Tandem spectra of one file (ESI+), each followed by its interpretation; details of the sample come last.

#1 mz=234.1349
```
234.1350 <671> = precursor
136.0618 <1000> = C5H6N5+ loss of C6H10O
81.0705 <51> = C6H9+
```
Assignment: C11H16N5O+; most likely C11H15N5O as [M+H]+. No structure assigned. Class: Imidazopyrimidines. Confidence 0.98. CE 27.5.
Candidates for C11H15N5O [M+H]+, with the chance of each: 9-(5-ethyloxolan-2-yl)purin-6-amine, CCC1CCC(n2cnc3c(N)ncnc32)O1: 4%; 9-[(2R,4S,5R)-4,5-dimethyloxolan-2-yl]purin-6-amine, CC1CC(n2cnc3c(N)ncnc32)OC1C: 4%; 9-[(5R)-3,5-dimethyloxolan-2-yl]purin-6-amine, CC1CC(C)C(n2cnc3c(N)ncnc32)O1: 3%; none of these: 89%

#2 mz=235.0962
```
235.0965 <84> = precursor
211.0961 <31>
207.1015 <33>
193.0860 <734> = C11H13O3+ loss of C2H2O
179.1073 <31>
178.0624 <1000> = C10H10O3+•
175.0753 <117> = C11H11O2+ loss of C2H4O2
163.0392 <33>
161.0597 <737> = C10H9O2+ loss of C3H6O2
146.0362 <233> = C9H6O2+•
133.0649 <369> = C9H9O+
132.0569 <49>
119.0858 <36>
118.0413 <59>
115.0546 <105> = C9H7+
105.0703 <416> = C8H9+
103.0546 <45> = C8H7+
93.0706 <31>
91.0548 <33>
79.0549 <39>
57.0707 <57> = C4H9+
```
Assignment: Ion formula C13H15O4+; adduct and structure open. Confidence 1.00. CE 27.5.

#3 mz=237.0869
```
237.0908 <72>
203.0816 <54>
192.0658 <79> = C10H10NO3+ loss of CH3NO
191.0809 <145> = C10H11N2O2+ loss of CH2O2
174.0550 <130> = C10H8NO2+ loss of CH5NO2
166.0864 <109> = C9H12NO2+ loss of C2HNO2
163.0393 <44> = C9H7O3+ loss of C2H6N2O
157.0761 <87> = C10H9N2+ loss of CH4O4
148.0393 <112> = C8H6NO2+ loss of C3H7NO2
146.0601 <1000> = C9H8NO+ loss of C2H5NO3
136.0758 <102> = C8H10NO+
130.0651 <87> = C9H8N+
120.0810 <251> = C8H10N+
118.0654 <97> = C8H8N+
107.0857 <63> = C8H11+
95.0862 <62> = C7H11+
94.0660 <50> = C6H8N+
93.0706 <50> = C7H9+
91.0546 <57> = C7H7+
81.0705 <70> = C6H9+
69.0708 <51> = C5H9+
55.0550 <42> = C4H7+
```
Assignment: C11H13N2O4+; most likely C11H12N2O4 as [M+H]+. No structure assigned. Confidence 0.89. CE 27.5.
Candidates for C11H12N2O4 [M+H]+, with the chance of each: O=C(O)C1CC2(OO)c3ccccc3NC2N1: 21%; NC(CC12OOC1Nc1ccccc12)C(=O)O: 11%; Formylkynurenine, NC(CC(=O)c1ccccc1NC=O)C(=O)O: 8%; O=C(O)C1CC2c3ccccc3N(O)C2(O)N1: 7%; 2-amino-3-[(3S)-3-hydroperoxyindol-3-yl]propanoic acid, NC(CC1(OO)C=Nc2ccccc21)C(=O)O: 6%; none of these: 47%

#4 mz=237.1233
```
120.0810 <1000> = C8H10N+
103.0546 <58> = C8H7+
```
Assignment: C12H17N2O3+; most likely C12H16N2O3 as [M+H]+. No structure assigned. Class: Carboxylic acids and derivatives. Confidence 0.99. CE 27.5.

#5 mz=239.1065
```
239.1065 <726> = precursor
224.0830 <254> = C15H12O2+•
209.0953 <196>
209.0598 <365> = C14H9O2+ loss of C2H6
208.0882 <1000> = C15H12O+•
194.0724 <85>
193.0648 <457> = C14H9O+ loss of C2H6O
181.0647 <138> = C13H9O+ loss of C3H6O
179.0856 <71> = C14H11+ loss of C2H4O2
178.0776 <48>
166.0777 <66>
165.0699 <598> = C13H9+ loss of C3H6O2
153.0699 <183> = C12H9+ loss of C4H6O2
```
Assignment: Ion formula C16H15O2+; adduct and structure open. Confidence 1.00. CE 27.5.

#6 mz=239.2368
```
123.1170 <73> = C9H15+
109.1015 <253> = C8H13+
97.1016 <128> = C7H13+
95.0860 <738> = C7H11+
93.0704 <36>
85.1018 <321> = C6H13+
85.0653 <42> = C5H9O+
83.0861 <282> = C6H11+
81.0705 <544> = C6H9+
79.0548 <50> = C6H7+
71.0863 <605> = C5H11+
69.0706 <244> = C5H9+
67.0550 <499> = C5H7+
57.0707 <1000> = C4H9+
55.0551 <239> = C4H7+
```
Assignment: Ion formula C16H31O+; adduct and structure open. Confidence 1.00. CE 27.5.

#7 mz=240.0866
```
240.0869 <502> = precursor
222.0761 <1000> = C11H12NO4+ loss of H2O
196.0968 <150> = C10H14NO3+ loss of CO2
194.0813 <153> = C10H12NO3+ loss of CH2O2
166.0868 <33>
163.0387 <44> = C9H7O3+ loss of C2H7NO2
152.0706 <187> = C8H10NO2+ loss of C3H4O3
150.0914 <100> = C9H12NO+ loss of C2H2O4
148.0757 <47> = C9H10NO+ loss of C2H4O4
136.0610 <56> = C4H10NO4+
134.0601 <126> = C8H8NO+
125.0235 <179> = C6H5O3+
119.0191 <56>
116.9862 <36>
98.9757 <38>
97.0289 <133> = C5H5O2+
96.0813 <34>
85.0280 <55> = C4H5O2+
70.0649 <417> = C4H8N+
69.0332 <71> = C4H5O+
61.0283 <57> = C2H5O2+
56.9647 <113>
```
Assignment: C11H14NO5+; most likely C11H13NO5 as [M+H]+. No structure assigned. Confidence 0.84. CE 27.5.
Candidates for C11H13NO5 [M+H]+, with the chance of each: O=C(O)C1CCCN1Cc1cc(=O)c(O)co1: 32%; none of these: 68%

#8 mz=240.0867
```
240.0868 <577> = precursor
222.0760 <1000> = C11H12NO4+ loss of H2O
196.0970 <160> = C10H14NO3+ loss of CO2
194.0811 <191> = C10H12NO3+ loss of CH2O2
166.0865 <45> = C9H12NO2+ loss of C2H2O3
152.0706 <221> = C8H10NO2+ loss of C3H4O3
150.0915 <109> = C9H12NO+ loss of C2H2O4
148.0759 <42> = C9H10NO+ loss of C2H4O4
136.0619 <61>
134.0600 <171> = C8H8NO+
125.0235 <166> = C6H5O3+
119.0191 <45>
116.9862 <46>
98.9757 <58>
97.0288 <135> = C5H5O2+
96.0811 <60> = C6H10N+
85.0281 <53> = C4H5O2+
70.0650 <452> = C4H8N+
69.0334 <71> = C4H5O+
61.0284 <44> = C2H5O2+
56.9648 <120>
55.0542 <33>
```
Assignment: C11H14NO5+; most likely C11H13NO5 as [M+H]+. No structure assigned. Confidence 0.84. CE 27.5.
Candidates for C11H13NO5 [M+H]+, with the chance of each: O=C(O)C1CCCN1Cc1cc(=O)c(O)co1: 32%; none of these: 68%

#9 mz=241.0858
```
241.0859 <353> = precursor
199.0752 <65> = C13H11O2+ loss of C2H2O
181.0647 <32>
181.0498 <215>
163.0390 <304> = C9H7O3+ loss of C6H6
135.0441 <42> = C8H7O2+
95.0497 <36>
91.0548 <1000> = C7H7+
79.0549 <35>
```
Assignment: Ion formula C15H13O3+; adduct and structure open. Confidence 1.00. CE 27.5.

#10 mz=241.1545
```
241.1545 <1000> = precursor
196.0969 <51> = C10H14NO3+ loss of C2H7N
170.0603 <11>
161.0555 <19>
144.1022 <15> = C7H14NO2+ loss of C5H7NO
133.0352 <13>
128.1070 <44> = C7H14NO+
104.1074 <343> = C5H14NO+
98.9757 <12>
98.0967 <14> = C6H12N+
85.0289 <16> = C4H5O2+
84.0813 <111> = C5H10N+
70.0659 <33> = C4H8N+
60.0815 <15> = C3H10N+
58.0660 <192> = C3H8N+
56.9655 <12>
```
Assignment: Ion formula C12H21N2O3+; adduct and structure open. Confidence 0.93. CE 27.5.

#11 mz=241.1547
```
241.1546 <1000> = precursor
215.0224 <18>
196.0970 <56> = C10H14NO3+ loss of C2H7N
195.1130 <9> = C10H15N2O2+ loss of C2H6O
185.0116 <11>
168.1019 <9> = C9H14NO2+ loss of C3H7NO
164.0520 <12>
155.0464 <16>
134.9962 <13>
128.1071 <41> = C7H14NO+
119.0190 <11>
116.9863 <27>
98.9759 <41>
98.0969 <16> = C6H12N+
97.0288 <9> = C5H5O2+
85.0289 <9> = C4H5O2+
84.0814 <111> = C5H10N+
81.0342 <12> = C5H5O+
70.9813 <14>
70.0659 <35> = C4H8N+
58.0660 <200> = C3H8N+
56.9656 <68>
```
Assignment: Ion formula C12H21N2O3+; adduct and structure open. Confidence 1.00. CE 27.5.
Candidates, with the chance of each: N,N-dimethyl-prolyl-proline, C[N+]1(C)CCCC1C(=O)N1CCCC1C(=O)O as [M]+: 30%; CN(C)CCC=CC(=O)N1CCCC1C(=O)O as [M+H]+ (in silico): 3%; none of these: 67%

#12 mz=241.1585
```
241.1586 <1000> = precursor
223.1477 <180> = C17H19+ loss of H2O
213.1640 <119> = C16H21+ loss of CO
199.1482 <296> = C15H19+ loss of C2H2O
199.1119 <141> = C14H15O+ loss of C3H6
197.1325 <363> = C15H17+ loss of C2H4O
195.1166 <93> = C15H15+ loss of C2H6O
195.0808 <135>
185.0962 <160> = C13H13O+ loss of C4H8
183.1167 <506> = C14H15+ loss of C3H6O
181.1012 <132> = C14H13+ loss of C3H8O
171.1171 <151> = C13H15+ loss of C4H6O
169.1012 <116> = C13H13+ loss of C4H8O
168.0938 <111> = C13H12+•
167.0858 <132> = C13H11+ loss of C4H10O
157.1014 <296> = C12H13+ loss of C5H8O
156.0937 <105> = C12H12+•
155.0855 <390> = C12H11+ loss of C5H10O
143.0857 <233> = C11H11+ loss of C6H10O
142.0777 <119> = C11H10+•
105.0703 <120> = C8H9+
91.0548 <125> = C7H7+
```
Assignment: Ion formula C17H21O+; adduct and structure open. Confidence 0.99. CE 27.5.

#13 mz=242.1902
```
242.1902 <1000> = precursor
225.1633 <31> = C17H21+ loss of NH3
185.1325 <190> = C14H17+ loss of C3H7N
183.1167 <39> = C14H15+ loss of C3H9N
162.1277 <155> = C11H16N+ loss of C6H8
159.1166 <39> = C12H15+ loss of C5H9N
157.1013 <91> = C12H13+ loss of C5H11N
145.1012 <43> = C11H13+ loss of C6H11N
143.0855 <111> = C11H11+ loss of C6H13N
142.0780 <34> = C11H10+•
131.0856 <37> = C10H11+
129.0701 <42> = C10H9+
128.0619 <33> = C10H8+•
121.1013 <52> = C9H13+
119.0858 <40> = C9H11+
108.0811 <79> = C7H10N+
107.0858 <37> = C8H11+
105.0702 <88> = C8H9+
96.0812 <52> = C6H10N+
93.0705 <77> = C7H9+
91.0547 <48> = C7H7+
79.0549 <50> = C6H7+
```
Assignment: Ion formula probably C17H24N+. Confidence 0.87. CE 27.5.

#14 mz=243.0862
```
243.0862 <71> = precursor
225.0755 <159> = C11H13O5+ loss of H2O
207.0648 <245> = C11H11O4+ loss of 2 H2O
197.0808 <73> = C10H13O4+ loss of CH2O2
195.0655 <99> = C10H11O4+ loss of CH4O2
193.0494 <223> = C10H9O4+ loss of CH6O2
181.0495 <695> = C9H9O4+ loss of C2H6O2
180.0416 <174> = C9H8O4+•
179.0701 <103> = C10H11O3+ loss of CH2O2 + H2O
165.0546 <166> = C9H9O3+ loss of C2H6O3
155.0702 <748> = C8H11O3+ loss of C3H4O3
147.0437 <67> = C9H7O2+ loss of C2H8O4
140.0468 <1000> = C7H8O3+•
137.0597 <200> = C8H9O2+
133.0284 <101> = C8H5O2+
123.0442 <139> = C7H7O2+
109.0651 <142> = C7H9O+
107.0496 <85> = C7H7O+
95.0496 <153> = C6H7O+
91.0548 <189> = C7H7+
65.0394 <107> = C5H5+
61.0292 <109> = C2H5O2+
```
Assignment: C11H15O6+; most likely C11H14O6 as [M+H]+. No structure assigned. Class: Organooxygen compounds. Confidence 0.98. CE 27.5.
Candidates for C11H14O6 [M+H]+, with the chance of each: 2,3-dihydroxy-1-(4-hydroxy-3,5-dimethoxyphenyl)propan-1-one, COc1cc(C(=O)C(O)CO)cc(OC)c1O: 48%; methyl 2-hydroxy-2-(4-hydroxy-3,5-dimethoxyphenyl)acetate, COC(=O)C(O)c1cc(OC)c(O)c(OC)c1: 4%; none of these: 48%

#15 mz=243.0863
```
211.0594 <41> = C10H11O5+ loss of CH4O
181.0494 <36>
175.0960 <39>
169.0495 <1000> = C8H9O4+ loss of C3H6O2
155.0704 <54> = C8H11O3+ loss of C3H4O3
141.0546 <579> = C7H9O3+
140.0465 <60>
126.0313 <163> = C6H6O3+•
111.0081 <67> = C5H3O3+
109.0287 <192> = C6H5O2+
86.0969 <39>
83.0862 <92> = C6H11+
81.0340 <57> = C5H5O+
69.0707 <32>
57.0344 <53> = C3H5O+
55.0550 <58> = C4H7+
```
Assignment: C11H15O6+; most likely C11H14O6 as [M+H]+. No structure assigned. Confidence 0.95. CE 27.5.

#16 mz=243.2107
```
243.2109 <1000> = precursor
187.1481 <273> = C14H19+ loss of C4H8
174.1404 <152> = C13H18+•
173.1325 <237> = C13H17+ loss of C5H10
159.1170 <419> = C12H15+ loss of C6H12
149.1327 <226> = C11H17+ loss of C7H10
147.1167 <162> = C11H15+ loss of C7H12
145.1012 <361> = C11H13+ loss of C7H14
135.1170 <187> = C10H15+
133.1012 <186> = C10H13+
131.0857 <235> = C10H11+
121.1014 <228> = C9H13+
119.0859 <282> = C9H11+
109.1014 <137> = C8H13+
107.0860 <234> = C8H11+
105.0703 <304> = C8H9+
95.0861 <521> = C7H11+
93.0704 <324> = C7H9+
81.0705 <247> = C6H9+
79.0549 <132> = C6H7+
69.0707 <676> = C5H9+
67.0551 <148> = C5H7+
```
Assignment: Ion formula C18H27+; adduct and structure open. Confidence 1.00. CE 27.5.
Candidates, with the chance of each: CC(=CCO)C1=CC2=C(CCCC1)CCCC2(C)C as [M+H-H2O]+: 6%; CC1=CCC2(O)C(C)(C)C3CC1C2(C)CC3=C(C)C as [M+H-H2O]+: 4%; C=C1C=C2CCC3CCCC2(C3C)C2C1C2(C)C as [M+H]+: 3%; none of these: 87%

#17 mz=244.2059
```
244.2061 <1000> = precursor
227.1794 <111> = C17H23+ loss of NH3
203.1795 <38> = C15H23+ loss of C2H3N
187.1482 <129> = C14H19+ loss of C3H7N
185.1324 <32> = C14H17+ loss of C3H9N
171.1169 <182> = C13H15+ loss of C4H11N
159.1168 <29> = C12H15+ loss of C5H11N
157.1011 <57> = C12H13+ loss of C5H13N
148.1120 <27> = C10H14N+ loss of C7H12
147.1167 <52> = C11H15+ loss of C6H11N
145.1012 <98> = C11H13+ loss of C6H13N
143.0856 <32> = C11H11+
131.0856 <47> = C10H11+
119.0859 <62> = C9H11+
109.1015 <41> = C8H13+
108.0812 <32> = C7H10N+
107.0859 <58> = C8H11+
105.0704 <59> = C8H9+
95.0861 <61> = C7H11+
93.0704 <49> = C7H9+
91.0549 <27> = C7H7+
81.0705 <51> = C6H9+
```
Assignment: Ion formula C17H26N+; adduct and structure open. Confidence 0.99. CE 27.5.

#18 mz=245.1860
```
245.1866 <37> = precursor
199.1117 <36>
132.1020 <36>
86.0970 <1000> = C5H12N+
```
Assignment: C12H25N2O3+; most likely C12H24N2O3 as [M+H]+. No structure assigned. Confidence 0.97. CE 27.5.

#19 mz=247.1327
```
247.1328 <377> = precursor
229.1224 <833> = C15H17O2+ loss of H2O
201.1275 <525> = C14H17O+ loss of CH2O2
189.0910 <995> = C12H13O2+ loss of C3H6O
187.1117 <372> = C13H15O+ loss of C2H4O2
183.1169 <386> = C14H15+ loss of CH2O2 + H2O
171.0805 <244> = C12H11O+ loss of C3H8O2
168.0935 <167> = C13H12+•
159.1170 <162> = C12H15+ loss of C3H4O3
159.0804 <185> = C11H11O+ loss of C4H8O2
157.1014 <153> = C12H13+ loss of C3H6O3
155.0854 <114> = C12H11+ loss of C3H8O3
145.1011 <218> = C11H13+
145.0647 <149> = C10H9O+
143.0855 <1000> = C11H11+
131.0856 <411> = C10H11+
129.0700 <210> = C10H9+
128.0622 <624> = C10H8+•
117.0701 <329> = C9H9+
115.0545 <138> = C9H7+
105.0702 <387> = C8H9+
91.0547 <260> = C7H7+
```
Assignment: Ion formula C15H19O3+; adduct and structure open. Confidence 1.00. CE 27.5.
Candidates for C15H18O3 [M+H]+, with the chance of each: 8-Epi-Xanthatine, C=C1C(=O)OC2CC(C)C(C=CC(C)=O)=CCC12: 10%; none of these: 90%

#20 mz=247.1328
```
247.1328 <1000> = precursor
229.1225 <236> = C15H17O2+ loss of H2O
217.1223 <283> = C14H17O2+ loss of CH2O
201.1274 <264> = C14H17O+ loss of CH2O2
199.1117 <269> = C14H15O+ loss of CH4O2
187.1117 <255> = C13H15O+ loss of C2H4O2
185.1326 <226> = C14H17+ loss of CH2O3
183.1170 <426> = C14H15+ loss of CH2O2 + H2O
173.1324 <176> = C13H17+ loss of C2H2O3
171.1168 <166> = C13H15+ loss of C2H4O3
168.0934 <228> = C13H12+•
159.1168 <382> = C12H15+ loss of C3H4O3
157.1013 <669> = C12H13+ loss of C3H6O3
155.0856 <184> = C12H11+ loss of C3H8O3
145.1013 <135> = C11H13+
143.0856 <350> = C11H11+
142.0778 <353> = C11H10+•
131.0856 <291> = C10H11+
129.0701 <177> = C10H9+
107.0860 <153> = C8H11+
105.0703 <332> = C8H9+
91.0548 <143> = C7H7+
```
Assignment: Ion formula C15H19O3+; adduct and structure open. Confidence 1.00. CE 27.5.

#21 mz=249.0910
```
249.0911 <1000> = precursor
235.0753 <37> = C16H11O2+ loss of CH2
234.0676 <122> = C16H10O2+•
229.0769 <18>
221.0962 <484> = C16H13O+ loss of CO
219.0805 <158> = C16H11O+ loss of CH2O
218.0728 <42>
217.0655 <18>
207.0789 <16>
206.0727 <175> = C15H10O+•
205.0649 <58> = C15H9O+ loss of C2H4O
203.0865 <35> = C16H11+ loss of CH2O2
202.0777 <42>
193.1015 <21> = C15H13+ loss of C2O2
191.0855 <278> = C15H11+ loss of C2H2O2
190.0777 <104> = C15H10+•
189.0700 <82> = C15H9+ loss of C2H4O2
178.0778 <283> = C14H10+•
165.0700 <15>
```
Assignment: Ion formula C17H13O2+; adduct and structure open. Confidence 1.00. CE 27.5.

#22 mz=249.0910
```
249.0910 <1000> = precursor
235.0753 <118> = C16H11O2+ loss of CH2
229.0763 <38>
221.0961 <35> = C16H13O+ loss of CO
219.0805 <424> = C16H11O+ loss of CH2O
207.0804 <55> = C15H11O+ loss of C2H2O
205.0648 <27>
203.0856 <69> = C16H11+ loss of CH2O2
202.0776 <60>
193.1012 <43> = C15H13+ loss of C2O2
191.0855 <686> = C15H11+ loss of C2H2O2
190.0777 <151> = C15H10+•
189.0699 <56> = C15H9+ loss of C2H4O2
179.0855 <62> = C14H11+ loss of C3H2O2
178.0778 <93> = C14H10+•
165.0701 <28> = C13H9+ loss of C4H4O2
```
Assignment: Ion formula C17H13O2+; adduct and structure open. Confidence 1.00. CE 27.5.

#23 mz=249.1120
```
249.1123 <211> = precursor
231.1379 <491>
221.1170 <233> = C13H17O3+ loss of CO
219.1015 <358> = C13H15O3+ loss of CH2O
217.0859 <216> = C13H13O3+ loss of CH4O
204.0781 <943> = C12H12O3+•
189.0909 <396> = C12H13O2+ loss of C2H4O2
187.0754 <1000> = C12H11O2+ loss of C2H6O2
185.1329 <208>
174.0676 <135> = C11H10O2+•
161.0959 <238> = C11H13O+ loss of C3H4O3
161.0597 <341> = C10H9O2+ loss of C4H8O2
159.0805 <723> = C11H11O+ loss of C3H6O3
157.0649 <175> = C11H9O+ loss of C3H8O3
144.0570 <206> = C10H8O+•
143.0855 <178> = C11H11+
131.0856 <570> = C10H11+
129.0700 <673> = C10H9+
128.0623 <170> = C10H8+•
119.0857 <156> = C9H11+
105.0703 <285> = C8H9+
91.0548 <267> = C7H7+
```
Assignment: Ion formula C14H17O4+; adduct and structure open. Confidence 1.00. CE 27.5.

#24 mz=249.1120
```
249.1123 <330> = precursor
221.1170 <553> = C13H17O3+ loss of CO
219.1013 <262> = C13H15O3+ loss of CH2O
217.0859 <559> = C13H13O3+ loss of CH4O
204.0781 <710> = C12H12O3+•
189.0911 <961> = C12H13O2+ loss of C2H4O2
187.0753 <842> = C12H11O2+ loss of C2H6O2
175.0753 <229> = C11H11O2+ loss of C3H6O2
174.0676 <181> = C11H10O2+•
161.0961 <567> = C11H13O+ loss of C3H4O3
161.0598 <540> = C10H9O2+ loss of C4H8O2
159.0805 <700> = C11H11O+ loss of C3H6O3
157.0648 <375> = C11H9O+ loss of C3H8O3
146.0724 <206> = C10H10O+•
145.0645 <161> = C10H9O+
144.0568 <200> = C10H8O+•
133.0649 <285> = C9H9O+
131.0856 <537> = C10H11+
129.0700 <1000> = C10H9+
128.0621 <294> = C10H8+•
105.0702 <350> = C8H9+
91.0548 <265> = C7H7+
```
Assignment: Ion formula C14H17O4+; adduct and structure open. Confidence 1.00. CE 27.5.

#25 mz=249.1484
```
249.1489 <916> = precursor
231.1384 <1000> = C15H19O2+ loss of H2O
213.1274 <293> = C15H17O+ loss of 2 H2O
203.1432 <412> = C14H19O+ loss of CH2O2
185.1324 <601> = C14H17+ loss of CH2O2 + H2O
173.0961 <726> = C12H13O+ loss of C3H8O2
159.1171 <459> = C12H15+ loss of C3H6O3
155.0852 <296> = C12H11+ loss of C3H10O3
147.0801 <428> = C10H11O+
145.1012 <929> = C11H13+
143.0856 <658> = C11H11+
133.1009 <296> = C10H13+
131.0857 <573> = C10H11+
129.0699 <425> = C10H9+
119.0857 <751> = C9H11+
117.0704 <636> = C9H9+
107.0859 <280> = C8H11+
105.0703 <995> = C8H9+
95.0496 <397> = C6H7O+
93.0704 <520> = C7H9+
91.0548 <636> = C7H7+
81.0705 <394> = C6H9+
```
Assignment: C15H21O3+; most likely C15H20O3 as [M+H]+. No structure assigned. Confidence 0.93. CE 27.5.

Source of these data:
Study organism: Liriodendron chinense
Instrument: Q Exactive
Title: Reference metabolome of Liriodendron chinense, several tissues, redundant spectra removed
